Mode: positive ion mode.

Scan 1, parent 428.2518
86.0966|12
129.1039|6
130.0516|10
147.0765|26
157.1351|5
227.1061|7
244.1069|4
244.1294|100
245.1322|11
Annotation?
Ion C19H34N5O6+, likely [M+H]+ of C19H33N5O6; structure open. Likely class: Polypeptides. Confidence 0.96. tR 1.4 min.
Candidates for C19H33N5O6 [M+H]+, with the chance of each: CCC(C)C(NC(=O)C(C)N)C(=O)N1CCCC1C(=O)NC(CCC(N)=O)C(=O)O (in silico): 0.13 | CC(C)CC(NC(=O)C(C)N)C(=O)N1CCCC1C(=O)NC(CCC(N)=O)C(=O)O (in silico): 0.08 | something else: 0.79
Annotated peaks: 244.1294 C10H18N3O4+ (loss of C9H16N2O2) | 227.1061 C15H15O2+ | 147.0765 C5H11N2O3+ | 86.0966 C5H12N+

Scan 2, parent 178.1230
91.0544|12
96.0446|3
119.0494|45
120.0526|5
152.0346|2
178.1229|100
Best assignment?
The ion is C11H16NO+. Confidence 1.00. tR 1.4 min.
Annotated peaks: 178.1229 C11H16NO+ precursor | 119.0494 C8H7O+ (loss of C3H9N) | 96.0446 C5H6NO+ (loss of C6H10) | 91.0544 C7H7+ (loss of C4H9NO)

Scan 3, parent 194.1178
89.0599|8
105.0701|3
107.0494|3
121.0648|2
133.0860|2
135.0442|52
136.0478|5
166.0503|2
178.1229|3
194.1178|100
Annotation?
The ion is C11H16NO2+. Confidence 0.99. tR 1.5 min.
Annotated peaks: 194.1178 C11H16NO2+ precursor | 135.0442 C8H7O2+ (loss of C3H9N) | 121.0648 C8H9O+ (loss of C3H7NO) | 107.0494 C7H7O+ (loss of C4H9NO) | 105.0701 C8H9+ (loss of C3H7NO2)

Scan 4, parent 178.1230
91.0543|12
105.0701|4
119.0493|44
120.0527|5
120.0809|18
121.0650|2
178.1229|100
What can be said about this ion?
The ion is C11H16NO+. Confidence 1.00. tR 1.5 min.
Candidates, with the chance of each: (2-formylphenyl)methyl-trimethylazanium, C[N+](C)(C)Cc1ccccc1C=O as [M]+: 0.20 | trimethyl-(4-methylbenzoyl)azanium, Cc1ccc(C(=O)[N+](C)(C)C)cc1 as [M]+: 0.15 | 3-methyl-N-propylbenzamide, CCCNC(=O)c1cccc(C)c1 as [M+H]+: 0.03 | something else: 0.62
Annotated peaks: 178.1229 C11H16NO+ precursor | 121.0650 C8H9O+ (loss of C3H7N) | 120.0809 C8H10N+ (loss of C3H6O) | 119.0493 C8H7O+ (loss of C3H9N) | 105.0701 C8H9+ (loss of C3H7NO) | 91.0543 C7H7+ (loss of C4H9NO)

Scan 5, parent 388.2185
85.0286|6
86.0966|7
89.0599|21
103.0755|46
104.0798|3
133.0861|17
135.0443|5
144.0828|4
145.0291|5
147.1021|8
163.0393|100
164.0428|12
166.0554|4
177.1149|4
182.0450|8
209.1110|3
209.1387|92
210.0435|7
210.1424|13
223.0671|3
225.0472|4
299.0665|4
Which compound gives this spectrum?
Ion C15H34NO10+, likely [M+NH4]+ of C15H30O10; structure open. Confidence 0.99. tR 1.6 min.
Candidates for C15H30O10 [M+NH4]+, with the chance of each: COCCOCCOCCOCCOC1OC(CO)C(O)C(O)C1O (in silico): 0.22 | something else: 0.78
Annotated peaks: 209.1387 C9H21O5+ (loss of C6H13NO5) | 182.0450 C8H8NO4+ | 163.0393 C9H7O3+ | 147.1021 C7H15O3+ | 145.0291 C9H5O2+ | 135.0443 C8H7O2+ | 133.0861 C6H13O3+ | 103.0755 C5H11O2+ | 89.0599 C4H9O2+ | 85.0286 C4H5O2+

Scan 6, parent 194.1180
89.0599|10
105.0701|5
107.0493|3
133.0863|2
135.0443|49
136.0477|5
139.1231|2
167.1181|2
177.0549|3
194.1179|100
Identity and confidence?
The ion is C11H16NO2+. Confidence 0.99. tR 1.6 min.
Annotated peaks: 194.1179 C11H16NO2+ precursor | 135.0443 C8H7O2+ (loss of C3H9N) | 107.0493 C7H7O+ (loss of C4H9NO) | 105.0701 C8H9+ (loss of C3H7NO2)

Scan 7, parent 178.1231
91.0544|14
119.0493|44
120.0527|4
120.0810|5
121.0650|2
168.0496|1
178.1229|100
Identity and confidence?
The ion is C11H16NO+. Confidence 1.00. tR 1.6 min.
Candidates for C11H16NO [M]+, with the chance of each: trimethyl(phenacyl)azanium, C[N+](C)(C)CC(=O)c1ccccc1: 0.15 | [(E)-2-(4-hydroxyphenyl)ethenyl]-trimethylazanium, C[N+](C)(C)C=Cc1ccc(O)cc1: 0.05 | trimethyl-(4-methylbenzoyl)azanium, Cc1ccc(C(=O)[N+](C)(C)C)cc1: 0.03 | something else: 0.77
Annotated peaks: 178.1229 C11H16NO+ precursor | 120.0810 C8H10N+ (loss of C3H6O) | 119.0493 C8H7O+ (loss of C3H9N) | 91.0544 C7H7+ (loss of C4H9NO)

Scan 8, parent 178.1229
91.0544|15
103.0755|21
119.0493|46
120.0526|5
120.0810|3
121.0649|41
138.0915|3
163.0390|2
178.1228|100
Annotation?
The ion is C11H16NO+. Confidence 1.00. tR 1.7 min.
Annotated peaks: 178.1228 C11H16NO+ precursor | 138.0915 C8H12NO+ (loss of C3H4) | 121.0649 C8H9O+ (loss of C3H7N) | 120.0810 C8H10N+ (loss of C3H6O) | 119.0493 C8H7O+ (loss of C3H9N) | 91.0544 C7H7+ (loss of C4H9NO)

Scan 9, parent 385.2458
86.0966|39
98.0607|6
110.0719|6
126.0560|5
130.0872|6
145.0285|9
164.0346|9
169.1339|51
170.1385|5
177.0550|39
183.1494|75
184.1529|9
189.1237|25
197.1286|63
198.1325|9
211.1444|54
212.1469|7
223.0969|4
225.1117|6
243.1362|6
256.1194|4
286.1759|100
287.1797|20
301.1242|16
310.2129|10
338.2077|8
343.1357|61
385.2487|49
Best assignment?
Ion C18H33N4O5+, likely [M+H]+ of C18H32N4O5; structure open. Likely class: Polypeptides. Confidence 0.95. tR 1.8 min.
Candidates for C18H32N4O5 [M+H]+, with the chance of each: CC(C)CC(NC(=O)C1CCCN1C(=O)C(N)C(C)C)C(=O)NCC(=O)O (in silico): 0.15 | CCC(C)C(NC(=O)C1CCCN1C(=O)C(N)C(C)C)C(=O)NCC(=O)O (in silico): 0.04 | something else: 0.81
Annotated peaks: 385.2487 C18H33N4O5+ precursor | 338.2077 C17H28N3O4+ (loss of CH5NO) | 310.2129 C16H28N3O3+ (loss of C2H5NO2) | 286.1759 C13H24N3O4+ (loss of C5H9NO) | 256.1194 C12H18NO5+ (loss of C6H15N3) | 225.1117 C12H17O4+ (loss of C6H16N4O) | 223.0969 C12H15O4+ (loss of C6H18N4O) | 211.1444 C11H19N2O2+ (loss of C7H14N2O3) | 197.1286 C10H17N2O2+ (loss of C8H16N2O3) | 189.1237 C8H17N2O3+ (loss of C10H16N2O2) | 183.1494 C10H19N2O+ | 177.0550 C10H9O3+ | 169.1339 C9H17N2O+ | 164.0346 C8H6NO3+ | 145.0285 C9H5O2+ | 130.0872 C6H12NO2+ | 126.0560 C6H8NO2+ | 110.0719 C5H8N3+ | 98.0607 C5H8NO+ | 86.0966 C5H12N+

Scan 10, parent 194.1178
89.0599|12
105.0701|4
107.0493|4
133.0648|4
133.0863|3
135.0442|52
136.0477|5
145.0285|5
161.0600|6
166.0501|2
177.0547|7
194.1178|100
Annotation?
The ion is C11H16NO2+. Confidence 0.99. tR 1.8 min.
Annotated peaks: 194.1178 C11H16NO2+ precursor | 135.0442 C8H7O2+ (loss of C3H9N) | 133.0648 C9H9O+ (loss of C2H7NO) | 107.0493 C7H7O+ (loss of C4H9NO) | 105.0701 C8H9+ (loss of C3H7NO2)

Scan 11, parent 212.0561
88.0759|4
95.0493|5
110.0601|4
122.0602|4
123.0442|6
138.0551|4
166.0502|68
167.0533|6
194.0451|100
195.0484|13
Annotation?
The ion is C9H10NO5+. Likely class: Benzoxazines. Confidence 1.00. tR 1.9 min.
Annotated peaks: 194.0451 C9H8NO4+ (loss of H2O) | 166.0502 C8H8NO3+ (loss of CH2O2) | 138.0551 C7H8NO2+ (loss of C2H2O3) | 123.0442 C7H7O2+ (loss of C2H3NO3) | 95.0493 C6H7O+ (loss of C3H3NO4)

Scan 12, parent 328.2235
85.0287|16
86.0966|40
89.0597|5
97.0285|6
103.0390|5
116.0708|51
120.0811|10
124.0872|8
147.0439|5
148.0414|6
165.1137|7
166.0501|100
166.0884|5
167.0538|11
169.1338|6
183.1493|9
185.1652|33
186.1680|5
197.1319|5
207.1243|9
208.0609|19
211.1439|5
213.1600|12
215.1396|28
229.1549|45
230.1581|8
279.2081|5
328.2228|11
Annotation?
Ion C16H30N3O4+, likely [M+H]+ of C16H29N3O4; structure open. Confidence 0.97. tR 1.9 min.
Candidates for C16H29N3O4 [M+H]+, with the chance of each: Leu-Val-Pro, CC(C)CC(N)C(=O)NC(C(=O)N1CCCC1C(=O)O)C(C)C: 0.06 | Ile-Val-Pro, CCC(C)C(N)C(=O)NC(C(=O)N1CCCC1C(=O)O)C(C)C: 0.04 | Val-Leu-Pro, CC(C)CC(NC(=O)C(N)C(C)C)C(=O)N1CCCC1C(=O)O: 0.03 | something else: 0.87
Annotated peaks: 328.2228 C16H30N3O4+ precursor | 229.1549 C11H21N2O3+ (loss of C5H9NO) | 215.1396 C10H19N2O3+ (loss of C6H11NO) | 213.1600 C11H21N2O2+ (loss of C5H9NO2) | 211.1439 C11H19N2O2+ (loss of C5H11NO2) | 197.1319 C15H17+ (loss of CH13N3O4) | 185.1652 C10H21N2O+ (loss of C6H9NO3) | 183.1493 C10H19N2O+ (loss of C6H11NO3) | 169.1338 C9H17N2O+ (loss of C7H13NO3) | 166.0501 C8H8NO3+ (loss of C8H22N2O) | 147.0439 C9H7O2+ (loss of C7H23N3O2) | 124.0872 C6H10N3+ | 120.0811 C8H10N+ | 116.0708 C5H10NO2+ | 103.0390 C4H7O3+ | 97.0285 C5H5O2+ | 86.0966 C5H12N+ | 85.0287 C4H5O2+

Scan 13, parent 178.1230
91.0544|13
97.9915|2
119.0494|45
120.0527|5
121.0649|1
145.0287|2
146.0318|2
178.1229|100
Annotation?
The ion is C11H16NO+. Confidence 1.00. tR 1.9 min.
Annotated peaks: 178.1229 C11H16NO+ precursor | 119.0494 C8H7O+ (loss of C3H9N) | 91.0544 C7H7+ (loss of C4H9NO)

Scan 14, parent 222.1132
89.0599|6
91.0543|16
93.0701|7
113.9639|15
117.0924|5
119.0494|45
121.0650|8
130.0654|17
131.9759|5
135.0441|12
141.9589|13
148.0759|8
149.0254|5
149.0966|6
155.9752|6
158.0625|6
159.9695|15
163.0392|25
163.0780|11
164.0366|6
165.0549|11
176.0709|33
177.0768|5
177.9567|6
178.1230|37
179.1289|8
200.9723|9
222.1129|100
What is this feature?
The ion is C12H16NO3+. Confidence 0.97. tR 1.9 min.
Annotated peaks: 222.1129 C12H16NO3+ precursor | 178.1230 C11H16NO+ (loss of CO2) | 176.0709 C10H10NO2+ (loss of C2H6O) | 165.0549 C9H9O3+ (loss of C3H7N) | 163.0392 C9H7O3+ (loss of C3H9N) | 149.0966 C10H13O+ (loss of C2H3NO2) | 148.0759 C9H10NO+ (loss of C3H6O2) | 135.0441 C8H7O2+ (loss of C4H9NO) | 130.0654 C9H8N+ (loss of C3H8O3) | 121.0650 C8H9O+ (loss of C4H7NO2) | 119.0494 C8H7O+ (loss of C4H9NO2) | 93.0701 C7H9+ (loss of C5H7NO3) | 91.0543 C7H7+ (loss of C5H9NO3)

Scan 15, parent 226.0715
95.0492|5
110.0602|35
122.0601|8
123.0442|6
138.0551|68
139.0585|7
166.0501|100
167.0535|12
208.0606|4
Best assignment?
C10H11NO5, [M+H]+: HDMBOA or an isomer (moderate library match). C1(O)Oc2cc(OC)ccc2N(OC)C1=O. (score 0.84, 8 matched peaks). tR 2.0 min.
Annotated peaks: 166.0501 C8H8NO3+ (loss of C2H4O2) | 138.0551 C7H8NO2+ (loss of C3H4O3) | 122.0601 C7H8NO+ (loss of C3H4O4) | 110.0602 C6H8NO+ (loss of C4H4O4)

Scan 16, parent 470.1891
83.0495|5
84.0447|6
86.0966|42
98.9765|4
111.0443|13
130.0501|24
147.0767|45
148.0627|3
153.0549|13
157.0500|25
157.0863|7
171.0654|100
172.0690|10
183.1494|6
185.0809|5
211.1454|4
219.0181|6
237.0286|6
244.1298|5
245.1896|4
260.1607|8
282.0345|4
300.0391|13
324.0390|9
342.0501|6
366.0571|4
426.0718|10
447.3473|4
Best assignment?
The ion is C18H32NO13+. Confidence 0.94. tR 2.0 min.
Annotated peaks: 185.0809 C9H13O4+ | 171.0654 C8H11O4+ | 157.0863 C8H13O3+ | 157.0500 C7H9O4+ | 153.0549 C8H9O3+ | 111.0443 C6H7O2+ | 83.0495 C5H7O+

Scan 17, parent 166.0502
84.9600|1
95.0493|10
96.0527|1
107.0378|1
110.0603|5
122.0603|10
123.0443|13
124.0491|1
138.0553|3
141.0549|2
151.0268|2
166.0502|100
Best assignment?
C8H7NO3, [M+H]+: Coixol or an isomer (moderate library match). COc1ccc2[nH]c(=O)oc2c1. Compound class: Organoheterocyclic compounds / Benzoxazoles. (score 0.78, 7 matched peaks). tR 2.1 min.
Annotated peaks: 166.0502 C8H8NO3+ precursor | 151.0268 C7H5NO3+• | 138.0553 C7H8NO2+ (loss of CO) | 123.0443 C7H7O2+ (loss of HNCO) | 122.0603 C7H8NO+ (loss of CO2) | 110.0603 C6H8NO+ (loss of C2O2) | 95.0493 C6H7O+ (loss of C2HNO2)

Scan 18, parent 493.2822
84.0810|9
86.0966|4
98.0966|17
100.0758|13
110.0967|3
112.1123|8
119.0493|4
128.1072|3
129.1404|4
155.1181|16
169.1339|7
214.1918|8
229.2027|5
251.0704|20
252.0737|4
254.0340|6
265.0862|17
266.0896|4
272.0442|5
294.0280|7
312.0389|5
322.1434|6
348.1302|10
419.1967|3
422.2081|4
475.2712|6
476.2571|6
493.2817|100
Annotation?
Ion C28H37N4O4+, likely [M+H]+ of C28H36N4O4; structure open. Confidence 0.96. tR 2.1 min.
Candidates for C28H36N4O4 [M+H]+, with the chance of each: O=C1C2c3cc(ccc3OC2c2ccc(O)cc2)C2CC(O)=NCCCN1CCCCNCCCN2: 0.28 | O=C1CC2NCCCNCCCCN(CCCN1)C(=O)C=Cc1ccc(O)c(c1)Oc1ccc2cc1: 0.17 | O=C1CC2NCCCCNCCCN(CCCN1)C(=O)C1c3cc2ccc3OC1c1ccc(O)cc1: 0.05 | O=C1CC2NCCCNCCCCN(CCCN1)C(=O)C1c3c(cccc32)OC1c1ccc(O)cc1: 0.04 | something else: 0.46
Annotated peaks: 493.2817 C28H37N4O4+ precursor | 476.2571 C28H34N3O4+ (loss of NH3) | 475.2712 C28H35N4O3+ (loss of H2O) | 422.2081 C24H28N3O4+ (loss of C4H9N) | 419.1967 C25H27N2O4+ (loss of C3H10N2) | 322.1434 C20H20NO3+ (loss of C8H17N3O) | 265.0862 C17H13O3+ | 251.0704 C16H11O3+ | 229.2027 C11H25N4O+ | 214.1918 C11H24N3O+ | 169.1339 C9H17N2O+ | 155.1181 C8H15N2O+ | 128.1072 C7H14NO+ | 119.0493 C8H7O+ | 112.1123 C7H14N+ | 110.0967 C7H12N+ | 100.0758 C5H10NO+ | 98.0966 C6H12N+ | 86.0966 C5H12N+ | 84.0810 C5H10N+

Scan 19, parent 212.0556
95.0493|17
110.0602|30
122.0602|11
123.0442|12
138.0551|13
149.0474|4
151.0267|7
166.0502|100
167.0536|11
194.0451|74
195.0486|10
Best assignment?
The ion is C9H10NO5+. Likely class: Benzoxazines. Confidence 1.00. tR 2.1 min.
Annotated peaks: 194.0451 C9H8NO4+ (loss of H2O) | 166.0502 C8H8NO3+ (loss of CH2O2) | 138.0551 C7H8NO2+ (loss of C2H2O3) | 123.0442 C7H7O2+ (loss of C2H3NO3) | 122.0602 C7H8NO+ (loss of C2H2O4) | 110.0602 C6H8NO+ (loss of C3H2O4) | 95.0493 C6H7O+ (loss of C3H3NO4)

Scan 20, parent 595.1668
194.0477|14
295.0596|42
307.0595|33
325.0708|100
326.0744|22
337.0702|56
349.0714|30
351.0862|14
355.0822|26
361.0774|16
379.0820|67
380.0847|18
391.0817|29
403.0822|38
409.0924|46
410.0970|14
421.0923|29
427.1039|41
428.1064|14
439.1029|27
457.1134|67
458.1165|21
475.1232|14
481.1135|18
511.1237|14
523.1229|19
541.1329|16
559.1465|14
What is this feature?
Vicenin 2, C27H30O15, [M+H]+, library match (level 2). SMILES O=c1cc(-c2ccc(O)cc2)oc2c(C3OC(CO)C(O)C(O)C3O)c(O)c(C3OC(CO)C(O)C(O)C3O)c(O)c12 The isomer 5,7-dihydroxy-3-(4-hydroxyphenyl)-6,8-bis[3,4,5-trihydroxy-6-(hydroxymethyl)oxan-2-yl]chromen-4-one (O=c1c(-c2ccc(O)cc2)coc2c(C3OC(CO)C(O)C(O)C3O)c(O)c(C3OC(CO)C(O)C(O)C3O)c(O)c12) fits about as well. tR 2.1 min.
Annotated peaks: 559.1465 C27H27O13+ (loss of 2 H2O) | 541.1329 C27H25O12+ (loss of 3 H2O) | 523.1229 C27H23O11+ (loss of H8O4) | 511.1237 C26H23O11+ (loss of CH8O4) | 481.1135 C25H21O10+ (loss of C2H10O5) | 475.1232 C23H23O11+ (loss of C4H8O4) | 457.1134 C23H21O10+ (loss of C4H10O5) | 427.1039 C22H19O9+ (loss of C5H12O6) | 355.0822 C19H15O7+ | 351.0862 C20H15O6+ | 337.0702 C19H13O6+ | 325.0708 C18H13O6+ | 307.0595 C18H11O5+ | 295.0596 C17H11O5+

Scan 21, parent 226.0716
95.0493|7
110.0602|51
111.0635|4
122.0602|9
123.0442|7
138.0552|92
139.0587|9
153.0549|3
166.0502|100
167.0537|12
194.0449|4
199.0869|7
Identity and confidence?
[M+H]+ of C10H11NO5. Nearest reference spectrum HDMBOA, COc1ccc2c(c1)OC(O)C(=O)N2OC; the fit is partial, so an isomer is as likely. Belongs to Organoheterocyclic compounds > Benzoxazines. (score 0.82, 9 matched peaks). tR 2.2 min.
Annotated peaks: 166.0502 C8H8NO3+ (loss of C2H4O2) | 138.0552 C7H8NO2+ (loss of C3H4O3) | 122.0602 C7H8NO+ (loss of C3H4O4) | 110.0602 C6H8NO+ (loss of C4H4O4)

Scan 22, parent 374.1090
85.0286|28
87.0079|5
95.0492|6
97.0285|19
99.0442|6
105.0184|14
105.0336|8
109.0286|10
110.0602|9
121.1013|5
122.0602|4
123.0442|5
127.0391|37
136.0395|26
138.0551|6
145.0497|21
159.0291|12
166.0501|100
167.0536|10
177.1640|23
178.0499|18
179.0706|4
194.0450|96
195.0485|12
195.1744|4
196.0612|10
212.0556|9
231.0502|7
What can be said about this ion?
DIMBOA + O-Hex, COc1ccc2c(c1)OC(OC1OC(CO)C(O)C(O)C1O)C(=O)N2O or a close isomer (C15H19NO10, [M+H]+). Likely class: Organooxygen compounds. Confidence 0.92. tR 2.2 min.
Candidates for C15H19NO10 [M+H]+, with the chance of each: DIMBOA + O-Hex, COc1ccc2c(c1)OC(OC1OC(CO)C(O)C(O)C1O)C(=O)N2O: 0.92 | something else: 0.08
Annotated peaks: 231.0502 C9H11O7+ (loss of C6H9NO3) | 212.0556 C9H10NO5+ (loss of C6H10O5) | 196.0612 C9H10NO4+ (loss of C6H10O6) | 194.0450 C9H8NO4+ (loss of C6H12O6) | 178.0499 C9H8NO3+ (loss of C6H12O7) | 166.0501 C8H8NO3+ | 159.0291 C6H7O5+ | 145.0497 C6H9O4+ | 138.0551 C7H8NO2+ | 136.0395 C7H6NO2+ | 127.0391 C6H7O3+ | 123.0442 C7H7O2+ | 122.0602 C7H8NO+ | 110.0602 C6H8NO+ | 109.0286 C6H5O2+ | 105.0336 C7H5O+ | 105.0184 C3H5O4+ | 99.0442 C5H7O2+ | 97.0285 C5H5O2+ | 95.0492 C6H7O+ | 87.0079 C3H3O3+ | 85.0286 C4H5O2+

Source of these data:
Organism: Zea mays
Instrument: Q-Exactive
Study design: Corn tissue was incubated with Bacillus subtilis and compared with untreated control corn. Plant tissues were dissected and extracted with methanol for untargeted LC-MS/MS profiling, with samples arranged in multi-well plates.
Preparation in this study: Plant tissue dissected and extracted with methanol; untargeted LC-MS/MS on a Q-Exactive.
Run details: material: corn plant tissue; treatment: untreated control; extract: methanol
Project: Corn-Bacillus Interaction V
Tags: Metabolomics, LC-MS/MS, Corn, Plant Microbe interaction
